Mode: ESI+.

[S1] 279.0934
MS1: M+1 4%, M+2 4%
mz=152.063; abundance=86
mz=154.078; abundance=97
mz=160.803; abundance=61
mz=170.024; abundance=70
mz=173.052; abundance=122
mz=201.047; abundance=1000; ann=C12H10OP+ (*P(=O)(c1ccccc1)c1ccccc1)
mz=202.047; abundance=84
mz=238.252; abundance=70
mz=270.200; abundance=79
mz=279.095; abundance=249; ann=precursor
C18H15OP, seen as [M+H]+; assigned to Triphenylphosphine oxide, O=P(c1ccccc1)(c1ccccc1)c1ccccc1. RT = 885 s CE 15.
Ranked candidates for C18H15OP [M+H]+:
Triphenylphosphine oxide, O=P(c1ccccc1)(c1ccccc1)c1ccccc1 (0.95)
none of these (0.05)

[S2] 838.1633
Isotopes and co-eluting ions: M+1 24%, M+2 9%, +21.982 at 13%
mz=99.054; abundance=40; ann=C4H7N2O+
mz=136.065; abundance=35
mz=159.060; abundance=42
mz=229.098; abundance=55
mz=331.168; abundance=1000
mz=332.172; abundance=185
mz=410.022; abundance=29
mz=428.037; abundance=254
mz=429.042; abundance=34
mz=838.160; abundance=295; ann=precursor
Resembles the [M+H]+ spectrum of 2,3-butenoyl CoA (CC=CC(=O)SCCNC(=O)CCNC(=O)C(O)C(C)(C)COP(=O)(O)OP(=O)(O)OCC1OC(n2cnc3c(N)ncnc32)C(O)C1OP(=O)(O)O, m/z 836.1487); the precursor differs by +H2. That gives C25H42N7O17P3S ([M+H]+). Likely change: two more hydrogens (a reduced form). Treat the relationship as a lead only. RT = 355 s CE 15.

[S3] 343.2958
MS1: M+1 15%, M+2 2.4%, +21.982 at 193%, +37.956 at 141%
mz=62.990; abundance=20
mz=109.100; abundance=24
mz=123.118; abundance=37
mz=156.967; abundance=28
mz=226.219; abundance=58
mz=227.158; abundance=32
mz=240.233; abundance=1000; ann=C15H30NO+
mz=241.230; abundance=122
mz=242.234; abundance=28
Ion formula C19H39N2O3+; adduct and structure open. RT = 620 s CE 15.

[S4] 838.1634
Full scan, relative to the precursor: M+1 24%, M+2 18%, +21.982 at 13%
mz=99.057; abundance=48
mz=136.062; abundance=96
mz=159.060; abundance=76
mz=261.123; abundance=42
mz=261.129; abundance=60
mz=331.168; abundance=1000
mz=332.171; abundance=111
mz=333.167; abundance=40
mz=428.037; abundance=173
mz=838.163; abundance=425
Ion formula C25H43N7O17P3S+; adduct and structure open. Likely class: Fatty Acyls. RT = 335 s CE 15.

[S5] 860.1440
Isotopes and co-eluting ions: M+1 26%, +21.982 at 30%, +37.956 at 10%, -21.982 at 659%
mz=241.101; abundance=147
mz=251.081; abundance=242
mz=330.059; abundance=131
mz=331.169; abundance=1000
mz=332.174; abundance=194
mz=433.115; abundance=258
mz=450.019; abundance=152
mz=451.124; abundance=310
mz=509.299; abundance=93; ann=C24H42N6O4P+
mz=860.142; abundance=913; ann=precursor
Likely formula C25H42N7O17P3S ([M+Na]+, ion C25H42N7NaO17P3S+). RT = 337 s CE 15.
Ranked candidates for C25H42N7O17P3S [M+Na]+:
butanoyl-CoA, CCCC(=O)SCCNC(=O)CCNC(=O)C(O)C(C)(C)COP(=O)(O)OP(=O)(O)OCC1OC(n2cnc3c(N)ncnc32)C(O)C1OP(=O)(O)O (0.15)
Isobutyryl coenzyme A, CC(C)C(=O)SCCNC(=O)CCNC(=O)C(O)C(C)(C)COP(=O)(O)OP(=O)(O)OCC1OC(n2cnc3c(N)ncnc32)C(O)C1OP(=O)(O)O (0.15)
CC(=O)CCSCCNC(=O)CCNC(=O)C(O)C(C)(C)COP(=O)(O)OP(=O)(O)OCC1OC(n2cnc3c(N)ncnc32)C(O)C1OP(=O)(O)O (0.05)
none of these (0.65)

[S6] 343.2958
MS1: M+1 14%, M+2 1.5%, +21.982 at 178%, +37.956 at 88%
mz=183.172; abundance=25
mz=226.218; abundance=61; ann=C14H28NO+
mz=240.232; abundance=1000; ann=C15H30NO+
mz=241.235; abundance=203
mz=297.908; abundance=41
Ion formula C19H39N2O3+; adduct and structure open. RT = 589 s CE 15.

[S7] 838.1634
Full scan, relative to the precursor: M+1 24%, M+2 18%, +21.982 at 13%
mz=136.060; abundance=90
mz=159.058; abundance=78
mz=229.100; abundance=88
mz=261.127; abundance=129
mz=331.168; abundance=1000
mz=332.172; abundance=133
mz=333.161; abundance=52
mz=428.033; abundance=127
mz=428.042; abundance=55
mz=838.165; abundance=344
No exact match. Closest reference: Acetoacetyl-CoA, CC(=O)CC(=O)SCCNC(=O)CCNC(=O)C(O)C(C)(C)COP(=O)(O)OP(=O)(O)OCC1OC(n2cnc3c(N)ncnc32)C(O)C1OP(=O)(O)O ([M+H]+ 852.1436), shifted by -13.9793 (+H2 -O). So [M+H]+ of C25H42N7O17P3S. Most simply a carbonyl reduced to CH2, position undetermined. The link is tentative. RT = 335 s CE 15.

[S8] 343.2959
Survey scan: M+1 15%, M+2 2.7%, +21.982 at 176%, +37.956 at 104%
mz=109.102; abundance=56; ann=C8H13+
mz=127.167; abundance=77
mz=226.218; abundance=91; ann=C14H28NO+
mz=240.233; abundance=1000; ann=C15H30NO+
mz=241.236; abundance=122
mz=242.241; abundance=33
mz=330.039; abundance=32
Ion formula C19H39N2O3+; adduct and structure open. RT = 599 s CE 15.

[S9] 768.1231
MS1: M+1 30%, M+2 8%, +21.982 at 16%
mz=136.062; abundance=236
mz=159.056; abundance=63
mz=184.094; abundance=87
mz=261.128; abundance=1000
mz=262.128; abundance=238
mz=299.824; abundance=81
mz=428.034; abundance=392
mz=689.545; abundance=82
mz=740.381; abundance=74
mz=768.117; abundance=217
Coenzyme a, CC(C)(COP(=O)(O)OP(=O)(O)OCC1OC(n2cnc3c(N)ncnc32)C(O)C1OP(=O)(O)O)C(O)C(=O)NCCC(=O)NCCS or a close isomer (C21H36N7O16P3S, [M+H]+). RT = 872 s CE 15.
Ranked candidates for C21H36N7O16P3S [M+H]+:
Coenzyme a, CC(C)(COP(=O)(O)OP(=O)(O)OCC1OC(n2cnc3c(N)ncnc32)C(O)C1OP(=O)(O)O)C(O)C(=O)NCCC(=O)NCCS (0.44)
none of these (0.56)

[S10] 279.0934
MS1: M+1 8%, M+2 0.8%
mz=68.989; abundance=204
mz=77.038; abundance=118
mz=171.035; abundance=196
mz=172.033; abundance=177
mz=174.054; abundance=114
mz=183.033; abundance=296
mz=201.047; abundance=1000; ann=C12H10OP+ (*P(=O)(c1ccccc1)c1ccccc1)
mz=203.057; abundance=102
mz=240.983; abundance=153
mz=279.094; abundance=663; ann=precursor
C18H15OP, seen as [M+H]+; assigned to Triphenylphosphine oxide, O=P(c1ccccc1)(c1ccccc1)c1ccccc1. Likely class: Benzene and substituted derivatives. RT = 208 s CE 15.
Ranked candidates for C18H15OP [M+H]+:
Triphenylphosphine oxide, O=P(c1ccccc1)(c1ccccc1)c1ccccc1 (0.95)
none of these (0.05)

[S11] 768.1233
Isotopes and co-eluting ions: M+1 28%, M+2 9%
mz=136.064; abundance=75
mz=159.059; abundance=74; ann=C6H11N2OS+
mz=245.124; abundance=48
mz=261.127; abundance=1000
mz=262.129; abundance=216
mz=263.122; abundance=108
mz=387.437; abundance=72
mz=428.034; abundance=134
mz=428.042; abundance=91
mz=768.115; abundance=124; ann=precursor
Coenzyme a, CC(C)(COP(=O)(O)OP(=O)(O)OCC1OC(n2cnc3c(N)ncnc32)C(O)C1OP(=O)(O)O)C(O)C(=O)NCCC(=O)NCCS or a close isomer (C21H36N7O16P3S, [M+H]+). Likely class: Purine nucleotides. RT = 336 s CE 15.
Ranked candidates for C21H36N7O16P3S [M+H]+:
Coenzyme a, CC(C)(COP(=O)(O)OP(=O)(O)OCC1OC(n2cnc3c(N)ncnc32)C(O)C1OP(=O)(O)O)C(O)C(=O)NCCC(=O)NCCS (0.45)
none of these (0.55)

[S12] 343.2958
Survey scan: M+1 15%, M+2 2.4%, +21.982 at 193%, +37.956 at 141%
mz=81.073; abundance=22
mz=147.035; abundance=24
mz=156.054; abundance=26
mz=240.231; abundance=1000; ann=C15H30NO+
mz=241.236; abundance=118
mz=242.238; abundance=27
mz=283.833; abundance=50
Ion formula C19H39N2O3+; adduct and structure open. RT = 619 s CE 15.

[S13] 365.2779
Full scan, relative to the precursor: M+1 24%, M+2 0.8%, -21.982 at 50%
mz=109.102; abundance=147; ann=C8H13+
mz=238.947; abundance=137
mz=240.234; abundance=729; ann=C15H30NO+
mz=262.204; abundance=96
mz=262.211; abundance=353; ann=C15H29NNaO+
mz=263.219; abundance=359
mz=307.272; abundance=1000
mz=308.267; abundance=133
mz=309.822; abundance=96
mz=365.277; abundance=544; ann=precursor
Lauramidopropyl betaine, CCCCCCCCCCCC(=O)NCCC[N+](C)(C)CC(=O)[O-] or a close isomer (C19H38N2O3, [M+Na]+). Likely class: Carboxylic acids and derivatives. RT = 588 s CE 15.
Ranked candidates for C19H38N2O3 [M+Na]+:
Lauramidopropyl betaine, CCCCCCCCCCCC(=O)NCCC[N+](C)(C)CC(=O)[O-] (0.92)
none of these (0.08)

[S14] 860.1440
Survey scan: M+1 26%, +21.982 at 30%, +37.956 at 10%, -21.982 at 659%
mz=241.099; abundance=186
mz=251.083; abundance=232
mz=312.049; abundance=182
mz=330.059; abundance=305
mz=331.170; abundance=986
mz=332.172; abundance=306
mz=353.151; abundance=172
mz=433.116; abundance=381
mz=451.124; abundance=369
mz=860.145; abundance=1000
Ion formula probably C25H42N7NaO17P3S+. RT = 337 s CE 15.

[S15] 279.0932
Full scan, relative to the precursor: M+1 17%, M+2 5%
mz=95.008; abundance=93
mz=97.077; abundance=112
mz=128.058; abundance=71
mz=133.021; abundance=84
mz=163.152; abundance=102
mz=170.027; abundance=155
mz=183.034; abundance=200
mz=201.046; abundance=1000; ann=C12H10OP+ (*P(=O)(c1ccccc1)c1ccccc1)
mz=202.049; abundance=88
mz=279.094; abundance=1000; ann=precursor
C18H15OP, seen as [M+H]+; assigned to Triphenylphosphine oxide, O=P(c1ccccc1)(c1ccccc1)c1ccccc1. RT = 712 s CE 15.
Ranked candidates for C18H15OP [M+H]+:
Triphenylphosphine oxide, O=P(c1ccccc1)(c1ccccc1)c1ccccc1 (1.00)
none of these (0.00)

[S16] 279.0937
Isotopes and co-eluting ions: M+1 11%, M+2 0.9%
mz=126.844; abundance=102
mz=129.070; abundance=144
mz=173.052; abundance=201
mz=181.020; abundance=127
mz=191.023; abundance=71
mz=199.024; abundance=133
mz=199.237; abundance=127
mz=201.048; abundance=1000; ann=C12H10OP+ (*P(=O)(c1ccccc1)c1ccccc1)
mz=232.843; abundance=136
mz=279.093; abundance=546; ann=precursor
C18H15OP, seen as [M+H]+; assigned to Triphenylphosphine oxide, O=P(c1ccccc1)(c1ccccc1)c1ccccc1. RT = 366 s CE 15.
Ranked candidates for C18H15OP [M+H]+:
Triphenylphosphine oxide, O=P(c1ccccc1)(c1ccccc1)c1ccccc1 (0.91)
none of these (0.09)

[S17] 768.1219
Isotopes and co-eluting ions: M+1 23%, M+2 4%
mz=99.056; abundance=50; ann=C4H7N2O+
mz=136.062; abundance=252
mz=243.118; abundance=62
mz=261.127; abundance=1000
mz=262.129; abundance=55
mz=410.026; abundance=78
mz=428.034; abundance=157
mz=428.043; abundance=73
mz=428.463; abundance=51
mz=768.118; abundance=192; ann=precursor
Coenzyme a, CC(C)(COP(=O)(O)OP(=O)(O)OCC1OC(n2cnc3c(N)ncnc32)C(O)C1OP(=O)(O)O)C(O)C(=O)NCCC(=O)NCCS or a close isomer (C21H36N7O16P3S, [M+H]+). Likely class: Purine nucleotides. RT = 346 s CE 15.
Ranked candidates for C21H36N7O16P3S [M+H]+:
Coenzyme a, CC(C)(COP(=O)(O)OP(=O)(O)OCC1OC(n2cnc3c(N)ncnc32)C(O)C1OP(=O)(O)O)C(O)C(=O)NCCC(=O)NCCS (0.45)
none of these (0.55)

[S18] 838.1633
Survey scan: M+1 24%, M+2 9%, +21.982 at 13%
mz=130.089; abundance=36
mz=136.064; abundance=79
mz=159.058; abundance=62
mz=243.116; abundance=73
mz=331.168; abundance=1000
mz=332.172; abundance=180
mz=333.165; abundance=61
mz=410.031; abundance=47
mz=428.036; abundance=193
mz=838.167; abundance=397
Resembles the [M+H]+ spectrum of 2,3-butenoyl CoA (CC=CC(=O)SCCNC(=O)CCNC(=O)C(O)C(C)(C)COP(=O)(O)OP(=O)(O)OCC1OC(n2cnc3c(N)ncnc32)C(O)C1OP(=O)(O)O, m/z 836.1487); the precursor differs by +H2. Ion C25H43N7O17P3S+, neutral C25H42N7O17P3S. The link is tentative. RT = 356 s CE 15.

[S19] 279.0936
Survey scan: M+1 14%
mz=82.075; abundance=80
mz=122.999; abundance=159; ann=C6H4OP+
mz=141.069; abundance=90
mz=171.036; abundance=164
mz=173.051; abundance=104
mz=201.047; abundance=1000; ann=C12H10OP+ (*P(=O)(c1ccccc1)c1ccccc1)
mz=202.046; abundance=107
mz=202.053; abundance=213
mz=203.240; abundance=106
mz=279.095; abundance=682; ann=precursor
C18H15OP, seen as [M+H]+; assigned to Triphenylphosphine oxide, O=P(c1ccccc1)(c1ccccc1)c1ccccc1. RT = 723 s CE 15.
Ranked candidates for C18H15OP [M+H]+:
Triphenylphosphine oxide, O=P(c1ccccc1)(c1ccccc1)c1ccccc1 (1.00)
none of these (0.00)

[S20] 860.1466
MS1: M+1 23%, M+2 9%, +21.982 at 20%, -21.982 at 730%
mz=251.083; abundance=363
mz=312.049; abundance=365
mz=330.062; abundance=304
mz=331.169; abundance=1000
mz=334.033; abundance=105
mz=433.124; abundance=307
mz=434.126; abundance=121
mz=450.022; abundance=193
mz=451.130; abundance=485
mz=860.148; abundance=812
Likely formula C25H42N7O17P3S ([M+Na]+, ion C25H42N7NaO17P3S+). Likely class: Fatty Acyls. RT = 348 s CE 15.
Ranked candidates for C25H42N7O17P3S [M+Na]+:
butanoyl-CoA, CCCC(=O)SCCNC(=O)CCNC(=O)C(O)C(C)(C)COP(=O)(O)OP(=O)(O)OCC1OC(n2cnc3c(N)ncnc32)C(O)C1OP(=O)(O)O (0.18)
Isobutyryl coenzyme A, CC(C)C(=O)SCCNC(=O)CCNC(=O)C(O)C(C)(C)COP(=O)(O)OP(=O)(O)OCC1OC(n2cnc3c(N)ncnc32)C(O)C1OP(=O)(O)O (0.16)
CC(=O)CCSCCNC(=O)CCNC(=O)C(O)C(C)(C)COP(=O)(O)OP(=O)(O)OCC1OC(n2cnc3c(N)ncnc32)C(O)C1OP(=O)(O)O (0.07)
none of these (0.59)

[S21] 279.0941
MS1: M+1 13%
mz=93.074; abundance=121
mz=123.000; abundance=107; ann=C6H4OP+
mz=171.037; abundance=147
mz=172.038; abundance=149
mz=173.051; abundance=103
mz=178.231; abundance=100
mz=183.032; abundance=173
mz=201.046; abundance=1000; ann=C12H10OP+ (*P(=O)(c1ccccc1)c1ccccc1)
mz=202.049; abundance=256
mz=279.091; abundance=900; ann=precursor
C18H15OP, seen as [M+H]+; assigned to Triphenylphosphine oxide, O=P(c1ccccc1)(c1ccccc1)c1ccccc1. Likely class: Benzene and substituted derivatives. RT = 815 s CE 15.
Ranked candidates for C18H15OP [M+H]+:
Triphenylphosphine oxide, O=P(c1ccccc1)(c1ccccc1)c1ccccc1 (1.00)
none of these (0.00)

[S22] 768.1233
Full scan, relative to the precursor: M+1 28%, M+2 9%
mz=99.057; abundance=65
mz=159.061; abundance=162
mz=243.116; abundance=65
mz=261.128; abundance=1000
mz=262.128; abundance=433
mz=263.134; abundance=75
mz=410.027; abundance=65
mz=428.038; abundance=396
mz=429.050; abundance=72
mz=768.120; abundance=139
Coenzyme a, CC(C)(COP(=O)(O)OP(=O)(O)OCC1OC(n2cnc3c(N)ncnc32)C(O)C1OP(=O)(O)O)C(O)C(=O)NCCC(=O)NCCS or a close isomer (C21H36N7O16P3S, [M+H]+). RT = 336 s CE 15.
Ranked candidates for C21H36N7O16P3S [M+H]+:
Coenzyme a, CC(C)(COP(=O)(O)OP(=O)(O)OCC1OC(n2cnc3c(N)ncnc32)C(O)C1OP(=O)(O)O)C(O)C(=O)NCCC(=O)NCCS (0.45)
none of these (0.55)

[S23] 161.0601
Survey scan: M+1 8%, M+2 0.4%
mz=64.032; abundance=253
mz=90.046; abundance=214
mz=115.054; abundance=263; ann=C9H7+ loss of CH2O2
mz=118.039; abundance=1000
mz=119.044; abundance=467
mz=132.059; abundance=146
mz=133.064; abundance=681; ann=C9H9O+ loss of CO
mz=134.069; abundance=555
mz=161.057; abundance=204
mz=161.062; abundance=478
Ion formula C10H9O2+; adduct and structure open. RT = 834 s CE 15.
Ranked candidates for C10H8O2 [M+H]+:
4-methoxyinden-1-one, COc1cccc2c1C=CC2=O (0.11)
Viburtinal, Cc1cocc2c(C=O)ccc1-2 (0.05)
none of these (0.84)

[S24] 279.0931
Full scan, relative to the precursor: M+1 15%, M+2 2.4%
mz=68.034; abundance=141
mz=154.080; abundance=305
mz=172.045; abundance=133
mz=173.049; abundance=110
mz=174.057; abundance=150
mz=190.837; abundance=147
mz=201.046; abundance=958; ann=C12H10OP+ (*P(=O)(c1ccccc1)c1ccccc1)
mz=223.063; abundance=130
mz=253.111; abundance=184
mz=279.095; abundance=1000; ann=precursor
C18H15OP, seen as [M+H]+; assigned to Triphenylphosphine oxide, O=P(c1ccccc1)(c1ccccc1)c1ccccc1. RT = 638 s CE 15.
Ranked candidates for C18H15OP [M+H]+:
Triphenylphosphine oxide, O=P(c1ccccc1)(c1ccccc1)c1ccccc1 (0.95)
none of these (0.05)

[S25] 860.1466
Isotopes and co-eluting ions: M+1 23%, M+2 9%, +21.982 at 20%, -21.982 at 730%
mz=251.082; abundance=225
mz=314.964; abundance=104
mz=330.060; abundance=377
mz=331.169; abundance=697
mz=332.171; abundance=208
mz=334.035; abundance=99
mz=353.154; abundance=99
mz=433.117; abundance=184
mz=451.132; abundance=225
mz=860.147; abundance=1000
Likely formula C25H42N7O17P3S ([M+Na]+, ion C25H42N7NaO17P3S+). RT = 347 s CE 15.
Ranked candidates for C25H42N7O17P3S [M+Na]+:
butanoyl-CoA, CCCC(=O)SCCNC(=O)CCNC(=O)C(O)C(C)(C)COP(=O)(O)OP(=O)(O)OCC1OC(n2cnc3c(N)ncnc32)C(O)C1OP(=O)(O)O (0.18)
Isobutyryl coenzyme A, CC(C)C(=O)SCCNC(=O)CCNC(=O)C(O)C(C)(C)COP(=O)(O)OP(=O)(O)OCC1OC(n2cnc3c(N)ncnc32)C(O)C1OP(=O)(O)O (0.10)
CC(=O)CCSCCNC(=O)CCNC(=O)C(O)C(C)(C)COP(=O)(O)OP(=O)(O)OCC1OC(n2cnc3c(N)ncnc32)C(O)C1OP(=O)(O)O (0.09)
none of these (0.63)

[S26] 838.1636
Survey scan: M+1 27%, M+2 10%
mz=136.062; abundance=89
mz=159.060; abundance=62; ann=C6H11N2OS+
mz=184.097; abundance=24
mz=229.102; abundance=51
mz=261.128; abundance=56
mz=331.169; abundance=1000
mz=332.172; abundance=166
mz=333.166; abundance=40
mz=428.037; abundance=187
mz=838.165; abundance=317; ann=precursor
Ion formula C25H43N7O17P3S+; adduct and structure open. Likely class: Fatty Acyls. RT = 345 s CE 15.

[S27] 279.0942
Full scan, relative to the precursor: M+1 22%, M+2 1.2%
mz=56.021; abundance=99
mz=92.054; abundance=137
mz=173.052; abundance=283
mz=183.036; abundance=89
mz=201.047; abundance=1000; ann=C12H10OP+ (*P(=O)(c1ccccc1)c1ccccc1)
mz=202.050; abundance=123
mz=246.973; abundance=131
mz=254.113; abundance=95
mz=264.225; abundance=123
mz=279.094; abundance=476; ann=precursor
C18H15OP, seen as [M+H]+; assigned to Triphenylphosphine oxide, O=P(c1ccccc1)(c1ccccc1)c1ccccc1. Likely class: Benzene and substituted derivatives. RT = 733 s CE 15.
Ranked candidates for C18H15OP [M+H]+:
Triphenylphosphine oxide, O=P(c1ccccc1)(c1ccccc1)c1ccccc1 (1.00)
none of these (0.00)

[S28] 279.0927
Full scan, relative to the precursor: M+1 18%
mz=65.973; abundance=108
mz=72.909; abundance=81
mz=128.064; abundance=139
mz=130.857; abundance=95
mz=173.046; abundance=212
mz=183.035; abundance=93
mz=201.047; abundance=1000; ann=C12H10OP+ (*P(=O)(c1ccccc1)c1ccccc1)
mz=226.025; abundance=137
mz=263.211; abundance=112
mz=279.096; abundance=712
C18H15OP, seen as [M+H]+; assigned to Triphenylphosphine oxide, O=P(c1ccccc1)(c1ccccc1)c1ccccc1. RT = 466 s CE 15.
Ranked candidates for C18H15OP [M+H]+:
Triphenylphosphine oxide, O=P(c1ccccc1)(c1ccccc1)c1ccccc1 (1.00)
none of these (0.00)

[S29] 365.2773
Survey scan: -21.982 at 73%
mz=240.232; abundance=1000; ann=C15H30NO+
mz=241.235; abundance=155
mz=262.212; abundance=307; ann=C15H29NNaO+
mz=262.218; abundance=195; ann=C17H28NO+
mz=263.217; abundance=130
mz=307.270; abundance=772
mz=312.362; abundance=566
mz=322.299; abundance=172
mz=353.347; abundance=255
mz=365.280; abundance=862; ann=precursor
Lauramidopropyl betaine, CCCCCCCCCCCC(=O)NCCC[N+](C)(C)CC(=O)[O-] or a close isomer (C19H38N2O3, [M+Na]+). RT = 619 s CE 15.
Ranked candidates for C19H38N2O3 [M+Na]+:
Lauramidopropyl betaine, CCCCCCCCCCCC(=O)NCCC[N+](C)(C)CC(=O)[O-] (0.95)
none of these (0.05)

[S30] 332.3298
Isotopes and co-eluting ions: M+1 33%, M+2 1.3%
mz=91.055; abundance=202; ann=C7H7+
mz=119.085; abundance=208; ann=C9H11+
mz=129.071; abundance=129
mz=143.084; abundance=141
mz=240.267; abundance=1000; ann=C16H34N+ loss of C7H8
mz=241.270; abundance=171
mz=241.277; abundance=112
mz=290.084; abundance=129
mz=318.386; abundance=118
mz=332.330; abundance=615; ann=precursor
Benzyl-dimethyl-tetradecylammonium, CCCCCCCCCCCCCC[N+](C)(C)Cc1ccccc1 or a close isomer (C23H42N, [M]+). RT = 774 s CE 15.
Ranked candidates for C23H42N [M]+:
Benzyl-dimethyl-tetradecylammonium, CCCCCCCCCCCCCC[N+](C)(C)Cc1ccccc1 (0.44)
none of these (0.56)

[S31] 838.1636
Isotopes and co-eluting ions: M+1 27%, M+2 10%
mz=99.056; abundance=26
mz=136.062; abundance=101
mz=159.059; abundance=68; ann=C6H11N2OS+
mz=229.100; abundance=54
mz=261.126; abundance=61
mz=331.168; abundance=1000
mz=332.171; abundance=161
mz=333.164; abundance=56
mz=428.036; abundance=163
mz=838.163; abundance=296; ann=precursor
Ion formula C25H43N7O17P3S+; adduct and structure open. RT = 345 s CE 15.

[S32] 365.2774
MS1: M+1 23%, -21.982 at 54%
mz=142.047; abundance=111; ann=C4H9NNaO3+
mz=240.232; abundance=780; ann=C15H30NO+
mz=243.236; abundance=117
mz=262.212; abundance=188; ann=C15H29NNaO+
mz=262.217; abundance=442; ann=C17H28NO+
mz=263.214; abundance=125
mz=307.271; abundance=1000
mz=308.271; abundance=135
mz=323.844; abundance=96
mz=365.280; abundance=548; ann=precursor
Lauramidopropyl betaine, CCCCCCCCCCCC(=O)NCCC[N+](C)(C)CC(=O)[O-] or a close isomer (C19H38N2O3, [M+Na]+). RT = 598 s CE 15.
Ranked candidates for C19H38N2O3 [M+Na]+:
Lauramidopropyl betaine, CCCCCCCCCCCC(=O)NCCC[N+](C)(C)CC(=O)[O-] (0.92)
none of these (0.08)

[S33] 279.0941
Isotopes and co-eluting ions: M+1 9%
mz=123.890; abundance=106
mz=129.070; abundance=180
mz=147.034; abundance=113
mz=154.076; abundance=106
mz=157.023; abundance=106
mz=171.031; abundance=152
mz=201.044; abundance=1000; ann=C12H10OP+ (*P(=O)(c1ccccc1)c1ccccc1)
mz=222.162; abundance=194
mz=241.088; abundance=250
mz=279.092; abundance=847; ann=precursor
C18H15OP, seen as [M+H]+; assigned to Triphenylphosphine oxide, O=P(c1ccccc1)(c1ccccc1)c1ccccc1. RT = 431 s CE 15.
Ranked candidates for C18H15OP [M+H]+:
Triphenylphosphine oxide, O=P(c1ccccc1)(c1ccccc1)c1ccccc1 (0.94)
none of these (0.06)

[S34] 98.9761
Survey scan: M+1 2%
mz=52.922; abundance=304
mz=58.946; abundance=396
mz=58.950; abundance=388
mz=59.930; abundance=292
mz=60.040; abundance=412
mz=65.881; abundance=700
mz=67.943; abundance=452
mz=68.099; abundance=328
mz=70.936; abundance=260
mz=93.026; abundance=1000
Unassigned. RT = 522 s CE 15.

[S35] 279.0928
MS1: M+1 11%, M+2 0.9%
mz=65.928; abundance=90
mz=149.023; abundance=174
mz=173.052; abundance=369
mz=201.047; abundance=1000; ann=C12H10OP+ (*P(=O)(c1ccccc1)c1ccccc1)
mz=201.052; abundance=185
mz=202.049; abundance=138
mz=203.055; abundance=107
mz=259.008; abundance=110
mz=262.250; abundance=113
mz=279.093; abundance=583; ann=precursor
C18H15OP, seen as [M+H]+; assigned to Triphenylphosphine oxide, O=P(c1ccccc1)(c1ccccc1)c1ccccc1. RT = 753 s CE 15.
Ranked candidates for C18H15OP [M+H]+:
Triphenylphosphine oxide, O=P(c1ccccc1)(c1ccccc1)c1ccccc1 (0.95)
none of these (0.05)

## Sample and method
Acquired on: Waters SYNAPT G2-S
